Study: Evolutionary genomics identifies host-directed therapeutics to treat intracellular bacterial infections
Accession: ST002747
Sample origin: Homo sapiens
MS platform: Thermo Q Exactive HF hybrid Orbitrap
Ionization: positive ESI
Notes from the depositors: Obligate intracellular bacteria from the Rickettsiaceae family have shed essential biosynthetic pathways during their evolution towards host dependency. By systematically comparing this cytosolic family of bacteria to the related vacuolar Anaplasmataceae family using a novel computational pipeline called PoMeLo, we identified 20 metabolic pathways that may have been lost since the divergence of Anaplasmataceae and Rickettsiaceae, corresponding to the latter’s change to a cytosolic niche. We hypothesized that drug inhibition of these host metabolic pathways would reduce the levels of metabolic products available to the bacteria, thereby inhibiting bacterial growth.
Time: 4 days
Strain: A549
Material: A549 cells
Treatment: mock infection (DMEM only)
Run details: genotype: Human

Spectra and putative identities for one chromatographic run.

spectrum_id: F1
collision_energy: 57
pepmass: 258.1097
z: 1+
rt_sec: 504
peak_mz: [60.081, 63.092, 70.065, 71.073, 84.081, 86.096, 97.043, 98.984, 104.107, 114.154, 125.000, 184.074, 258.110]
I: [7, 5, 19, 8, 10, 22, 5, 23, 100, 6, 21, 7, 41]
ann: ["C3H10N+", null, null, null, null, "C5H12N+", null, "H4O4P+", "C5H14NO+", null, "C2H6O4P+", "C5H15NO4P+ (loss of C3H6O2)", "C8H21NO6P+ (precursor)"]
Assignment: [M+H]+ of Glycero-3-phosphocholine (C8H20NO6P); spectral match. C[N+](C)(C)CCOP(=O)([O-])OCC(O)CO. Belongs to Lipids and lipid-like molecules > Glycerophospholipids.

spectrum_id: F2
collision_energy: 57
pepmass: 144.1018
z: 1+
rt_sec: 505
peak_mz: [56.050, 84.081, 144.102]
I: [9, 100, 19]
ann: ["C3H6N+ (loss of C4H8O2)", "C5H10N+ (loss of C2H4O2)", "C7H14NO2+ (precursor)"]
Assignment: Ion formula C7H14NO2+; adduct and structure open. Estimated probability 0.99.

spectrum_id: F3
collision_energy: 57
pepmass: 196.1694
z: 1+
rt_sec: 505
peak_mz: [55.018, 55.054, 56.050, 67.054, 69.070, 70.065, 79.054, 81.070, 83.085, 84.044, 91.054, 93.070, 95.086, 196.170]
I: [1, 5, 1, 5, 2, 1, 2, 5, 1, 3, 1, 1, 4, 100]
ann: ["C3H3O+", "C4H7+", "C3H6N+", "C5H7+", "C5H9+", "C4H8N+", "C6H7+", "C6H9+", "C6H11+", "C4H6NO+", "C7H7+", "C7H9+", "C7H11+", "C12H22NO+ (precursor)"]
Assignment: Likely formula C12H21NO ([M+H]+, ion C12H22NO+). Estimated probability 0.75.
Structure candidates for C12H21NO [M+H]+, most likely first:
5-[(E)-oct-1-enyl]pyrrolidin-2-one, CCCCCCC=CC1CCC(=O)N1 (0.17)
not listed (0.83)

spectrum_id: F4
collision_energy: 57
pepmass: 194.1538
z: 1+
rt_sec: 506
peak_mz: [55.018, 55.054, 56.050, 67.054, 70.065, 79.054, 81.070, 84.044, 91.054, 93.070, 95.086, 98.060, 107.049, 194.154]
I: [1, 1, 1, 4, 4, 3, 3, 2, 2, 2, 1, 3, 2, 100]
ann: ["C3H3O+", "C4H7+", "C3H6N+", "C5H7+", "C4H8N+", "C6H7+", "C6H9+", "C4H6NO+", "C7H7+", "C7H9+", "C7H11+ (loss of C5H9NO)", "C5H8NO+ (loss of C7H12)", "C7H7O+ (loss of C5H13N)", "C12H20NO+ (precursor)"]
Assignment: Likely formula C12H19NO ([M+H]+, ion C12H20NO+). Estimated probability 0.84.
Structure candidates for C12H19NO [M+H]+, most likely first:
1-azatricyclo[7.3.1.05,13]tridecan-2-one, O=C1CCC2CCCC3CCCN1C32 (0.15)
4-methyl-9-azatricyclo[7.3.0.03,5]dodecan-8-one, CC1C2CCC(=O)N3CCCC3CC12 (0.06)
C=CCC1CCCC(=O)N2CCCC12 (0.05)
not listed (0.74)

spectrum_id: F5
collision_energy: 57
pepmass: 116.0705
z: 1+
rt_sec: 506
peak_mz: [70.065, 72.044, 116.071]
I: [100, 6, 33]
ann: ["C4H8N+ (loss of CH2O2)", "C3H6NO+ (loss of C2H4O)", "C5H10NO2+ (precursor)"]
Assignment: Ion formula C5H10NO2+; adduct and structure open. Likely class: Carboxylic acids and derivatives. Possibly formed in the source. Estimated probability 1.00.

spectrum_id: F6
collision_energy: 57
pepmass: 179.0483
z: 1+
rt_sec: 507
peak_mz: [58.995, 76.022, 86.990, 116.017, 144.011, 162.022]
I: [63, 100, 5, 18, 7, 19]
ann: ["C2H3S+", "C2H6NS+", "C3H3OS+ (loss of C2H8N2O2)", "C4H6NOS+ (loss of CH5NO2)", null, null]
Assignment: [M+H]+ of Cys-gly (C5H10N2O3S); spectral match. C(=O)(NCC(=O)O)C(N)CS

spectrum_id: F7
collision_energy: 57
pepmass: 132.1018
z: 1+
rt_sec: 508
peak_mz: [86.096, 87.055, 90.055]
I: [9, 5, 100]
ann: ["C5H12N+ (loss of CH2O2)", null, "C3H8NO2+ (loss of C3H6)"]
Assignment: Likely formula C6H13NO2 ([M+H]+, ion C6H14NO2+). Estimated probability 0.99.
Structure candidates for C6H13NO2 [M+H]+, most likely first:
2-(propan-2-ylamino)propanoic acid, CC(C)NC(C)C(=O)O (0.05)
Leucine, CC(C)CC(N)C(=O)O (0.05)
not listed (0.90)

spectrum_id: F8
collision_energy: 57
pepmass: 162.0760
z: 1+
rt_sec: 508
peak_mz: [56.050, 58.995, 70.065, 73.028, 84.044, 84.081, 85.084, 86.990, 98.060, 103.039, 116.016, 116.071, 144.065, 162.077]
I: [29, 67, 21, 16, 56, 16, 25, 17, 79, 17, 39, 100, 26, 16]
ann: ["C3H6N+", null, "C4H8N+ (loss of C2H4O4)", "C3H5O2+ (loss of C3H7NO2)", "C4H6NO+ (loss of C2H6O3)", "C5H10N+ (loss of CH2O4)", null, null, "C5H8NO+ (loss of CH2O2 + H2O)", "C4H7O3+ (loss of C2H5NO)", null, "C5H10NO2+ (loss of CH2O2)", "C6H10NO3+ (loss of H2O)", "C6H12NO4+ (precursor)"]
Assignment: Likely formula C6H11NO4 ([M+H]+, ion C6H12NO4+). Likely class: Carboxylic acids and derivatives. Estimated probability 0.94.
